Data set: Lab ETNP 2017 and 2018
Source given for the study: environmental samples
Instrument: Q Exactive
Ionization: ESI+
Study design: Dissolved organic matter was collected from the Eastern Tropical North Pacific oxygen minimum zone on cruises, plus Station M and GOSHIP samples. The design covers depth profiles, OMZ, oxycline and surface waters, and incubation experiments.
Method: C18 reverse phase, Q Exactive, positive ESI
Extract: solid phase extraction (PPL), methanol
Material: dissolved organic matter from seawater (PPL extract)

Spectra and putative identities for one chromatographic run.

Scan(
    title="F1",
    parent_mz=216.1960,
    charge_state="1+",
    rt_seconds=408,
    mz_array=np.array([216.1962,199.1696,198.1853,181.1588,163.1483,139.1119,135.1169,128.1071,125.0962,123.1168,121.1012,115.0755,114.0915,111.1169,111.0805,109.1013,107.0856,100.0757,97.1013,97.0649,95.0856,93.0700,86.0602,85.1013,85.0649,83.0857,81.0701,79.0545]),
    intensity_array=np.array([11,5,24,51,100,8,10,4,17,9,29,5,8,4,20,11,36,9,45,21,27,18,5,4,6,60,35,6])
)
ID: Ion formula C12H26NO2+; adduct and structure open.
Annotated peaks: 216.1962 = C12H26NO2+ (precursor) | 199.1696 = C12H23O2+ | 198.1853 = C12H24NO+ | 181.1588 = C12H21O+ | 163.1483 = C12H19+ | 139.1119 = C9H15O+ | 135.1169 = C10H15+ | 123.1168 = C9H15+ | 121.1012 = C9H13+ | 115.0755 = C6H11O2+ | 114.0915 = C6H12NO+ | 111.1169 = C8H15+ | 111.0805 = C7H11O+ | 109.1013 = C8H13+ | 107.0856 = C8H11+ | 100.0757 = C5H10NO+ | 97.1013 = C7H13+ | 97.0649 = C6H9O+ | 95.0856 = C7H11+ | 93.0700 = C7H9+ | 86.0602 = C4H8NO+ | 85.1013 = C6H13+ | 85.0649 = C5H9O+ | 83.0857 = C6H11+ | 81.0701 = C6H9+ | 79.0545 = C6H7+

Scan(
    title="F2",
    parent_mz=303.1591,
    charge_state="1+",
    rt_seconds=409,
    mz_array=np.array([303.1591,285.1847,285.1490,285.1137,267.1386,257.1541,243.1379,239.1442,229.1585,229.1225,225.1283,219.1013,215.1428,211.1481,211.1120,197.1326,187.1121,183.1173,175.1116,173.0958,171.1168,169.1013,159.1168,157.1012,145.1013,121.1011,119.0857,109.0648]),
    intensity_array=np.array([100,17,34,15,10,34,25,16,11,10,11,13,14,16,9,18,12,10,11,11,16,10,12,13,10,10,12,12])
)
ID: Ion formula C18H23O4+; adduct and structure open.
Annotated peaks: 303.1591 = C18H23O4+ (precursor) | 285.1490 = C18H21O3+ | 267.1386 = C18H19O2+ | 257.1541 = C17H21O2+ | 243.1379 = C16H19O2+ | 239.1442 = C17H19O+ | 229.1585 = C16H21O+ | 229.1225 = C15H17O2+ | 225.1283 = C16H17O+ | 219.1013 = C13H15O3+ | 215.1428 = C15H19O+ | 211.1481 = C16H19+ | 211.1120 = C15H15O+ | 197.1326 = C15H17+ | 187.1121 = C13H15O+ | 183.1173 = C14H15+ | 175.1116 = C12H15O+ | 173.0958 = C12H13O+ | 171.1168 = C13H15+ | 169.1013 = C13H13+ | 159.1168 = C12H15+ | 157.1012 = C12H13+ | 145.1013 = C11H13+ | 121.1011 = C9H13+ | 119.0857 = C9H11+ | 109.0648 = C7H9O+

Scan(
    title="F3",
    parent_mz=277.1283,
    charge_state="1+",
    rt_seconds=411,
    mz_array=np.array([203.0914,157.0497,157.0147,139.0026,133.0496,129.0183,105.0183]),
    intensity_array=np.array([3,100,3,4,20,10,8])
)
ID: Putatively Triethyl citrate (C12H20O7, [M+H]+): CCOC(=O)CC(O)(CC(=O)OCC)C(=O)OCC Regioisomers cannot be ruled out by MS2. (Organic acids and derivatives / Carboxylic acids and derivatives).
Annotated peaks: 203.0914 = C9H15O5+ | 157.0497 = C7H9O4+ | 133.0496 = C5H9O4+ | 129.0183 = C5H5O4+ | 105.0183 = C3H5O4+

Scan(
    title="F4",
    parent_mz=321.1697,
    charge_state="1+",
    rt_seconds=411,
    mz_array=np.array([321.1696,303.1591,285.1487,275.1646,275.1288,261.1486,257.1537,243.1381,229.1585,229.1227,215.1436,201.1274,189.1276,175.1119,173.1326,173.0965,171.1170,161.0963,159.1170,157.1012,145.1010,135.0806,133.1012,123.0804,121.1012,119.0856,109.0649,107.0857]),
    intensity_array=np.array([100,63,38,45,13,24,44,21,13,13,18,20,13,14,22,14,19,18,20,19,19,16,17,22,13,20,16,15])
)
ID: Ion formula C18H25O5+; adduct and structure open.
Annotated peaks: 321.1696 = C18H25O5+ (precursor) | 303.1591 = C18H23O4+ | 285.1487 = C18H21O3+ | 275.1646 = C17H23O3+ | 275.1288 = C16H19O4+ | 261.1486 = C16H21O3+ | 257.1537 = C17H21O2+ | 243.1381 = C16H19O2+ | 229.1585 = C16H21O+ | 229.1227 = C15H17O2+ | 215.1436 = C15H19O+ | 201.1274 = C14H17O+ | 189.1276 = C13H17O+ | 175.1119 = C12H15O+ | 173.1326 = C13H17+ | 173.0965 = C12H13O+ | 171.1170 = C13H15+ | 161.0963 = C11H13O+ | 159.1170 = C12H15+ | 157.1012 = C12H13+ | 145.1010 = C11H13+ | 135.0806 = C9H11O+ | 133.1012 = C10H13+ | 123.0804 = C8H11O+ | 121.1012 = C9H13+ | 119.0856 = C9H11+ | 109.0649 = C7H9O+ | 107.0857 = C8H11+

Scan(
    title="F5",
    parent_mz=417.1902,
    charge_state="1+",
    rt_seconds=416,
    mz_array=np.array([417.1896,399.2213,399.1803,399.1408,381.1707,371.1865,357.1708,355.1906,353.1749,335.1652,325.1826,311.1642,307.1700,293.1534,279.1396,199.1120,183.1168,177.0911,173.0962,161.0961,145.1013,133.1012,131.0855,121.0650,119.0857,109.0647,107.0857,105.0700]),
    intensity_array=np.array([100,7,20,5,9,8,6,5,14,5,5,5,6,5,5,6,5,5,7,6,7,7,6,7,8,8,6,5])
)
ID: Ion C23H29O7+, likely [M+H]+ of C23H28O7; structure open.
Annotated peaks: 417.1896 = C23H29O7+ (precursor) | 399.1803 = C23H27O6+ | 381.1707 = C23H25O5+ | 371.1865 = C22H27O5+ | 357.1708 = C21H25O5+ | 355.1906 = C22H27O4+ | 353.1749 = C22H25O4+ | 335.1652 = C22H23O3+ | 311.1642 = C20H23O3+ | 307.1700 = C21H23O2+ | 293.1534 = C20H21O2+ | 199.1120 = C14H15O+ | 183.1168 = C14H15+ | 177.0911 = C11H13O2+ | 173.0962 = C12H13O+ | 161.0961 = C11H13O+ | 145.1013 = C11H13+ | 133.1012 = C10H13+ | 131.0855 = C10H11+ | 121.0650 = C8H9O+ | 119.0857 = C9H11+ | 109.0647 = C7H9O+ | 107.0857 = C8H11+ | 105.0700 = C8H9+

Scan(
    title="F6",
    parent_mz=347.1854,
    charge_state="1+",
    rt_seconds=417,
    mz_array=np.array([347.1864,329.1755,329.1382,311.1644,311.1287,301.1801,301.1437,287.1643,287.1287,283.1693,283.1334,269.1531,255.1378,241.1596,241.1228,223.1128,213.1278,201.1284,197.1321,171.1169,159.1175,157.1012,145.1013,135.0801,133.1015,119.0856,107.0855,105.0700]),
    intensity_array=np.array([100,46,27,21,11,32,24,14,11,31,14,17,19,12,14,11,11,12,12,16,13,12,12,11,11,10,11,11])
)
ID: Ion formula C20H27O5+; adduct and structure open.
Annotated peaks: 347.1864 = C20H27O5+ (precursor) | 329.1755 = C20H25O4+ | 311.1644 = C20H23O3+ | 301.1801 = C19H25O3+ | 301.1437 = C18H21O4+ | 287.1643 = C18H23O3+ | 287.1287 = C17H19O4+ | 283.1693 = C19H23O2+ | 283.1334 = C18H19O3+ | 269.1531 = C18H21O2+ | 255.1378 = C17H19O2+ | 241.1596 = C17H21O+ | 241.1228 = C16H17O2+ | 213.1278 = C15H17O+ | 201.1284 = C14H17O+ | 197.1321 = C15H17+ | 171.1169 = C13H15+ | 159.1175 = C12H15+ | 157.1012 = C12H13+ | 145.1013 = C11H13+ | 135.0801 = C9H11O+ | 133.1015 = C10H13+ | 119.0856 = C9H11+ | 107.0855 = C8H11+ | 105.0700 = C8H9+

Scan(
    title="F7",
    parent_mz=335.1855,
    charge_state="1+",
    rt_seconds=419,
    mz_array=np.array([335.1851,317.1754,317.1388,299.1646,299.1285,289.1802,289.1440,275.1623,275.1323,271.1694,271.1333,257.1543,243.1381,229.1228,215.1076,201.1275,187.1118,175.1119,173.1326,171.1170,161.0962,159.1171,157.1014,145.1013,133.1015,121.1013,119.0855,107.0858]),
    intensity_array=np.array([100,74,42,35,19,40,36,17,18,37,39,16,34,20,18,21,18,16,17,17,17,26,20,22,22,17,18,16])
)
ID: Ion formula C19H27O5+; adduct and structure open.
Annotated peaks: 335.1851 = C19H27O5+ (precursor) | 317.1754 = C19H25O4+ | 299.1646 = C19H23O3+ | 289.1802 = C18H25O3+ | 289.1440 = C17H21O4+ | 271.1694 = C18H23O2+ | 271.1333 = C17H19O3+ | 257.1543 = C17H21O2+ | 243.1381 = C16H19O2+ | 229.1228 = C15H17O2+ | 215.1076 = C14H15O2+ | 201.1275 = C14H17O+ | 187.1118 = C13H15O+ | 175.1119 = C12H15O+ | 173.1326 = C13H17+ | 171.1170 = C13H15+ | 161.0962 = C11H13O+ | 159.1171 = C12H15+ | 157.1014 = C12H13+ | 145.1013 = C11H13+ | 133.1015 = C10H13+ | 121.1013 = C9H13+ | 119.0855 = C9H11+ | 107.0858 = C8H11+

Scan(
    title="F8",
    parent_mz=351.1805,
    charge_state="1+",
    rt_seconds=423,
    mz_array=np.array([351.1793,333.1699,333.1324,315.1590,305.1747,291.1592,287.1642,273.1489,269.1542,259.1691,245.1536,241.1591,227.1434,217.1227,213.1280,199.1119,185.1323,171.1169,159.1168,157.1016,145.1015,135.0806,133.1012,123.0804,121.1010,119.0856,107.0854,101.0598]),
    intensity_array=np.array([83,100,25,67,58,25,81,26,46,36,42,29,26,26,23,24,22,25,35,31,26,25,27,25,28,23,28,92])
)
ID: Ion C19H27O6+, likely [M+H]+ of C19H26O6; structure open.
Annotated peaks: 351.1793 = C19H27O6+ (precursor) | 333.1699 = C19H25O5+ | 315.1590 = C19H23O4+ | 305.1747 = C18H25O4+ | 291.1592 = C17H23O4+ | 287.1642 = C18H23O3+ | 273.1489 = C17H21O3+ | 269.1542 = C18H21O2+ | 259.1691 = C17H23O2+ | 245.1536 = C16H21O2+ | 241.1591 = C17H21O+ | 227.1434 = C16H19O+ | 217.1227 = C14H17O2+ | 213.1280 = C15H17O+ | 199.1119 = C14H15O+ | 185.1323 = C14H17+ | 171.1169 = C13H15+ | 159.1168 = C12H15+ | 157.1016 = C12H13+ | 145.1015 = C11H13+ | 135.0806 = C9H11O+ | 133.1012 = C10H13+ | 123.0804 = C8H11O+ | 121.1010 = C9H13+ | 119.0856 = C9H11+ | 107.0854 = C8H11+ | 101.0598 = C5H9O2+

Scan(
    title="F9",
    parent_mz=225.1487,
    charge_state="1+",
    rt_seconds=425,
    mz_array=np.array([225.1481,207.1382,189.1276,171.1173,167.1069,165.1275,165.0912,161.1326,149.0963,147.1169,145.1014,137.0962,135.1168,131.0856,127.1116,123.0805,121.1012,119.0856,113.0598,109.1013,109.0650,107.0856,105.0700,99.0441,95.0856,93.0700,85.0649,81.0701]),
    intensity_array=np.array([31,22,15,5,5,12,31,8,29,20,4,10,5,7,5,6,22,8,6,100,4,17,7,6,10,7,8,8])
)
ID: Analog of 7-methylidene-10-oxo-4-propan-2-ylundec-5-enoic acid (C=C(C=CC(CCC(=O)O)C(C)C)CCC(C)=O); mass difference -28.0313, -C2H4. (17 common, 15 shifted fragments) Ion C13H21O3+, neutral C13H20O3. The link is tentative.
Annotated peaks: 225.1481 = C13H21O3+ (precursor) | 207.1382 = C13H19O2+ | 189.1276 = C13H17O+ | 171.1173 = C13H15+ | 167.1069 = C10H15O2+ | 165.1275 = C11H17O+ | 165.0912 = C10H13O2+ | 161.1326 = C12H17+ | 149.0963 = C10H13O+ | 147.1169 = C11H15+ | 145.1014 = C11H13+ | 137.0962 = C9H13O+ | 135.1168 = C10H15+ | 131.0856 = C10H11+ | 127.1116 = C8H15O+ | 123.0805 = C8H11O+ | 121.1012 = C9H13+ | 119.0856 = C9H11+ | 113.0598 = C6H9O2+ | 109.1013 = C8H13+ | 109.0650 = C7H9O+ | 107.0856 = C8H11+ | 105.0700 = C8H9+ | 99.0441 = C5H7O2+ | 95.0856 = C7H11+ | 93.0700 = C7H9+ | 85.0649 = C5H9O+ | 81.0701 = C6H9+

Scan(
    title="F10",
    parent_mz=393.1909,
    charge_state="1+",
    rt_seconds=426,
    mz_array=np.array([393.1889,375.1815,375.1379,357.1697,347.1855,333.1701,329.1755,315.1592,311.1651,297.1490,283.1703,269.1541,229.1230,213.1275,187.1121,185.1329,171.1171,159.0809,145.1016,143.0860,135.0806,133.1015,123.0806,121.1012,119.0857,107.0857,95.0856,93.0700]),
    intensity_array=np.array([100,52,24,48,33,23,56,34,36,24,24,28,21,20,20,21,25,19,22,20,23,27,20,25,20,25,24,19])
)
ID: Ion C21H29O7+, likely [M+H]+ of C21H28O7; structure open. Likely class: Prenol lipids.
Annotated peaks: 393.1889 = C21H29O7+ (precursor) | 375.1815 = C21H27O6+ | 357.1697 = C21H25O5+ | 347.1855 = C20H27O5+ | 333.1701 = C19H25O5+ | 329.1755 = C20H25O4+ | 315.1592 = C19H23O4+ | 311.1651 = C20H23O3+ | 297.1490 = C19H21O3+ | 283.1703 = C19H23O2+ | 269.1541 = C18H21O2+ | 229.1230 = C15H17O2+ | 213.1275 = C15H17O+ | 187.1121 = C13H15O+ | 185.1329 = C14H17+ | 171.1171 = C13H15+ | 159.0809 = C11H11O+ | 145.1016 = C11H13+ | 143.0860 = C11H11+ | 135.0806 = C9H11O+ | 133.1015 = C10H13+ | 123.0806 = C8H11O+ | 121.1012 = C9H13+ | 119.0857 = C9H11+ | 107.0857 = C8H11+ | 95.0856 = C7H11+ | 93.0700 = C7H9+

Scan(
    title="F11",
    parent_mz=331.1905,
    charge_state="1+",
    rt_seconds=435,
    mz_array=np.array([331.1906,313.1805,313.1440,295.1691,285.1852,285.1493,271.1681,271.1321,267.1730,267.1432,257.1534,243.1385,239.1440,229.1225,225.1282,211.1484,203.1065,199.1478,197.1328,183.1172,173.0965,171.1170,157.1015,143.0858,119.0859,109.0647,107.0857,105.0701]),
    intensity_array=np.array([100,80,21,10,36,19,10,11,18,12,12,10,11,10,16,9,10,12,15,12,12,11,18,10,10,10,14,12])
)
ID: Ion formula C20H27O4+; adduct and structure open.
Annotated peaks: 331.1906 = C20H27O4+ (precursor) | 313.1805 = C20H25O3+ | 295.1691 = C20H23O2+ | 285.1852 = C19H25O2+ | 285.1493 = C18H21O3+ | 257.1534 = C17H21O2+ | 243.1385 = C16H19O2+ | 239.1440 = C17H19O+ | 229.1225 = C15H17O2+ | 225.1282 = C16H17O+ | 211.1484 = C16H19+ | 203.1065 = C13H15O2+ | 199.1478 = C15H19+ | 197.1328 = C15H17+ | 183.1172 = C14H15+ | 173.0965 = C12H13O+ | 171.1170 = C13H15+ | 157.1015 = C12H13+ | 143.0858 = C11H11+ | 119.0859 = C9H11+ | 109.0647 = C7H9O+ | 107.0857 = C8H11+ | 105.0701 = C8H9+

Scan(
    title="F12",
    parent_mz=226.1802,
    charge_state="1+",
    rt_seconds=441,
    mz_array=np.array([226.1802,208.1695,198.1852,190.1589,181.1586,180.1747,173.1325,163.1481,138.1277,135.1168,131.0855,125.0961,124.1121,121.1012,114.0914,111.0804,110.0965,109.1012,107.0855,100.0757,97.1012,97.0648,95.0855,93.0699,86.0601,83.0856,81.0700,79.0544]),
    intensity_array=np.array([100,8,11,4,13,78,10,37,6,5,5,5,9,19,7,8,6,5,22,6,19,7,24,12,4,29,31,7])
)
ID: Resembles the [M+H-H2O]+ spectrum of Brassylic acid (O=C(O)CCCCCCCCCCCC(=O)O, m/z 227.1642); the precursor differs by +HN -O. 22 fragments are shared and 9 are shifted. That gives C13H24NO2+. Probably O replaced by NH (such as acid to amide); the site is not known. The scaffold is a hypothesis.
Annotated peaks: 226.1802 = C13H24NO2+ (precursor) | 208.1695 = C13H22NO+ | 190.1589 = C13H20N+ | 181.1586 = C12H21O+ | 180.1747 = C12H22N+ | 173.1325 = C13H17+ | 163.1481 = C12H19+ | 138.1277 = C9H16N+ | 135.1168 = C10H15+ | 131.0855 = C10H11+ | 125.0961 = C8H13O+ | 124.1121 = C8H14N+ | 121.1012 = C9H13+ | 114.0914 = C6H12NO+ | 111.0804 = C7H11O+ | 110.0965 = C7H12N+ | 109.1012 = C8H13+ | 107.0855 = C8H11+ | 100.0757 = C5H10NO+ | 97.1012 = C7H13+ | 97.0648 = C6H9O+ | 95.0855 = C7H11+ | 93.0699 = C7H9+ | 83.0856 = C6H11+ | 81.0700 = C6H9+ | 79.0544 = C6H7+

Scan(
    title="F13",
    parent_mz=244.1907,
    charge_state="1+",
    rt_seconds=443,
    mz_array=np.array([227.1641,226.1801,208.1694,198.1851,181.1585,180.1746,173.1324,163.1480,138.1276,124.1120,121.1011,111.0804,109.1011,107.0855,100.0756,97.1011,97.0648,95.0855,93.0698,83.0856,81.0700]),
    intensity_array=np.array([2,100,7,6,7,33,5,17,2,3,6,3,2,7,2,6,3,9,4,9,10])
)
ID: Ion C13H26NO3+, likely [M+H]+ of C13H25NO3; structure open.
Ranked candidates for C13H25NO3 [M+H]+: 13-amino-13-oxotridecanoic acid, NC(=O)CCCCCCCCCCCC(=O)O (in silico): 21% | not listed: 79%
Annotated peaks: 226.1801 = C13H24NO2+ | 208.1694 = C13H22NO+ | 198.1851 = C12H24NO+ | 181.1585 = C12H21O+ | 180.1746 = C12H22N+ | 173.1324 = C13H17+ | 163.1480 = C12H19+ | 121.1011 = C9H13+ | 107.0855 = C8H11+ | 97.1011 = C7H13+ | 95.0855 = C7H11+ | 83.0856 = C6H11+ | 81.0700 = C6H9+

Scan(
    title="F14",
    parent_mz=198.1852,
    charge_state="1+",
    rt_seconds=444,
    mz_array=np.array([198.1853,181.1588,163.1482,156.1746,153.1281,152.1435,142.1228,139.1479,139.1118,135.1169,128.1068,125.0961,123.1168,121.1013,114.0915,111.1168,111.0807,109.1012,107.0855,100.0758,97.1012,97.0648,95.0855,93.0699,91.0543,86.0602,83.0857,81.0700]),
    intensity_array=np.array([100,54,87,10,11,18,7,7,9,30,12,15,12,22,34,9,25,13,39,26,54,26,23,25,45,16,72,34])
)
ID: Ion formula C12H24NO+; adduct and structure open.
Annotated peaks: 198.1853 = C12H24NO+ (precursor) | 181.1588 = C12H21O+ | 163.1482 = C12H19+ | 156.1746 = C10H22N+ | 153.1281 = C10H17O+ | 152.1435 = C10H18N+ | 142.1228 = C8H16NO+ | 139.1479 = C10H19+ | 139.1118 = C9H15O+ | 135.1169 = C10H15+ | 128.1068 = C7H14NO+ | 125.0961 = C8H13O+ | 123.1168 = C9H15+ | 121.1013 = C9H13+ | 114.0915 = C6H12NO+ | 111.1168 = C8H15+ | 111.0807 = C7H11O+ | 109.1012 = C8H13+ | 107.0855 = C8H11+ | 100.0758 = C5H10NO+ | 97.1012 = C7H13+ | 97.0648 = C6H9O+ | 95.0855 = C7H11+ | 93.0699 = C7H9+ | 91.0543 = C7H7+ | 86.0602 = C4H8NO+ | 83.0857 = C6H11+ | 81.0700 = C6H9+

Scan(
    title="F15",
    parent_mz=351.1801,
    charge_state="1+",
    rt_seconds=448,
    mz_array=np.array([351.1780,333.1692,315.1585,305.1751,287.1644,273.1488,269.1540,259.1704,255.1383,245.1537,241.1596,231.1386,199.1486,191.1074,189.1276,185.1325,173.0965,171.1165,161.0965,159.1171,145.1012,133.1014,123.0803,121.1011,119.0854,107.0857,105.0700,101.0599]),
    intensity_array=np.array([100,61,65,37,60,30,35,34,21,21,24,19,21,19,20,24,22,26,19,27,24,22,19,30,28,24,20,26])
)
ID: Not annotated.

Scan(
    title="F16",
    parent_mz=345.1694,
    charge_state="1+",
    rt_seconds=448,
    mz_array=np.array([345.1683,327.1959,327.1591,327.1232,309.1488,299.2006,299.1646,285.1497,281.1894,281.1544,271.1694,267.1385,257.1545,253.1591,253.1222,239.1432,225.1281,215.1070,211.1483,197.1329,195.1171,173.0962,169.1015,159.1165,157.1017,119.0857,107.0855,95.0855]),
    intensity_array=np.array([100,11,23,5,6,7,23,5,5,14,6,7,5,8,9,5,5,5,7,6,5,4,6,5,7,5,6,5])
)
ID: Ion formula C20H25O5+; adduct and structure open.
Annotated peaks: 345.1683 = C20H25O5+ (precursor) | 327.1591 = C20H23O4+ | 309.1488 = C20H21O3+ | 299.1646 = C19H23O3+ | 285.1497 = C18H21O3+ | 281.1544 = C19H21O2+ | 271.1694 = C18H23O2+ | 267.1385 = C18H19O2+ | 257.1545 = C17H21O2+ | 253.1591 = C18H21O+ | 253.1222 = C17H17O2+ | 239.1432 = C17H19O+ | 225.1281 = C16H17O+ | 215.1070 = C14H15O2+ | 211.1483 = C16H19+ | 197.1329 = C15H17+ | 195.1171 = C15H15+ | 173.0962 = C12H13O+ | 169.1015 = C13H13+ | 159.1165 = C12H15+ | 157.1017 = C12H13+ | 119.0857 = C9H11+ | 107.0855 = C8H11+ | 95.0855 = C7H11+

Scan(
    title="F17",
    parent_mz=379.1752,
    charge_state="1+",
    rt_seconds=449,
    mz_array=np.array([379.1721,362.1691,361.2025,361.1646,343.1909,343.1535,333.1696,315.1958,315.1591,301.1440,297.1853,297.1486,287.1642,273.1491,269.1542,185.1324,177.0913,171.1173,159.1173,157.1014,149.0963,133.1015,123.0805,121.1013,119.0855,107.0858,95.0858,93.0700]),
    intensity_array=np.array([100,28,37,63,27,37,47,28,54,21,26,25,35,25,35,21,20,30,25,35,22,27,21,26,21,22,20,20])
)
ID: No annotation.

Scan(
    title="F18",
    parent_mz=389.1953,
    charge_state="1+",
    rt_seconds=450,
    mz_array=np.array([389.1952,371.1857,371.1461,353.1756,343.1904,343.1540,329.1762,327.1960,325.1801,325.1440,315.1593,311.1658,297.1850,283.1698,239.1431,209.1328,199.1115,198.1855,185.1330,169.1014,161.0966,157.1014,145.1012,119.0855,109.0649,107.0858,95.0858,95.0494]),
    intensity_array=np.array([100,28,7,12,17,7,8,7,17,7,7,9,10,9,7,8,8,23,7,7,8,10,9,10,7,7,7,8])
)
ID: Ion formula C22H29O6+; adduct and structure open.
Annotated peaks: 389.1952 = C22H29O6+ (precursor) | 371.1857 = C22H27O5+ | 353.1756 = C22H25O4+ | 343.1904 = C21H27O4+ | 343.1540 = C20H23O5+ | 329.1762 = C20H25O4+ | 327.1960 = C21H27O3+ | 325.1801 = C21H25O3+ | 325.1440 = C20H21O4+ | 315.1593 = C19H23O4+ | 297.1850 = C20H25O2+ | 283.1698 = C19H23O2+ | 239.1431 = C17H19O+ | 209.1328 = C16H17+ | 199.1115 = C14H15O+ | 185.1330 = C14H17+ | 169.1014 = C13H13+ | 161.0966 = C11H13O+ | 157.1014 = C12H13+ | 145.1012 = C11H13+ | 119.0855 = C9H11+ | 109.0649 = C7H9O+ | 107.0858 = C8H11+ | 95.0858 = C7H11+ | 95.0494 = C6H7O+

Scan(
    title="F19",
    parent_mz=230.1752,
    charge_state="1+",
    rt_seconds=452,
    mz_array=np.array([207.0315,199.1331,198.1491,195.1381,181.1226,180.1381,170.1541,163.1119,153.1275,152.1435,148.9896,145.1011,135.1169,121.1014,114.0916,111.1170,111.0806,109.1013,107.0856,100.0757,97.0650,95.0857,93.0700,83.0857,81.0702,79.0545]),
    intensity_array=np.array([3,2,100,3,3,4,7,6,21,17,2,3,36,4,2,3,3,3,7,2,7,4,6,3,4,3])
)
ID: Ion C12H24NO3+, likely [M+H]+ of C12H23NO3; structure open. Likely class: Fatty Acyls.
Annotated peaks: 198.1491 = C11H20NO2+ | 170.1541 = C10H20NO+ | 163.1119 = C11H15O+ | 153.1275 = C10H17O+ | 152.1435 = C10H18N+ | 135.1169 = C10H15+ | 107.0856 = C8H11+ | 97.0650 = C6H9O+ | 95.0857 = C7H11+ | 93.0700 = C7H9+ | 81.0702 = C6H9+

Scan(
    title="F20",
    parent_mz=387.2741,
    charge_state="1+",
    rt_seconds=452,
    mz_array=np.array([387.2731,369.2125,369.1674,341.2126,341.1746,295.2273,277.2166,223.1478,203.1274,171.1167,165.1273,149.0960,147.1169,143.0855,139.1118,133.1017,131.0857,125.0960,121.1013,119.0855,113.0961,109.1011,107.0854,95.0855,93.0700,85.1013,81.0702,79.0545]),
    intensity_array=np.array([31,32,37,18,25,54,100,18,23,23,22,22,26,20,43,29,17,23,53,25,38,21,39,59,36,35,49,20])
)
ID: Ion formula C21H39O6+; adduct and structure open.
Annotated peaks: 387.2731 = C21H39O6+ (precursor) | 295.2273 = C18H31O3+ | 277.2166 = C18H29O2+ | 203.1274 = C10H19O4+ | 171.1167 = C13H15+ | 165.1273 = C11H17O+ | 149.0960 = C10H13O+ | 147.1169 = C11H15+ | 143.0855 = C11H11+ | 139.1118 = C9H15O+ | 133.1017 = C10H13+ | 131.0857 = C10H11+ | 125.0960 = C8H13O+ | 121.1013 = C9H13+ | 119.0855 = C9H11+ | 113.0961 = C7H13O+ | 109.1011 = C8H13+ | 107.0854 = C8H11+ | 95.0855 = C7H11+ | 93.0700 = C7H9+ | 85.1013 = C6H13+ | 81.0702 = C6H9+ | 79.0545 = C6H7+
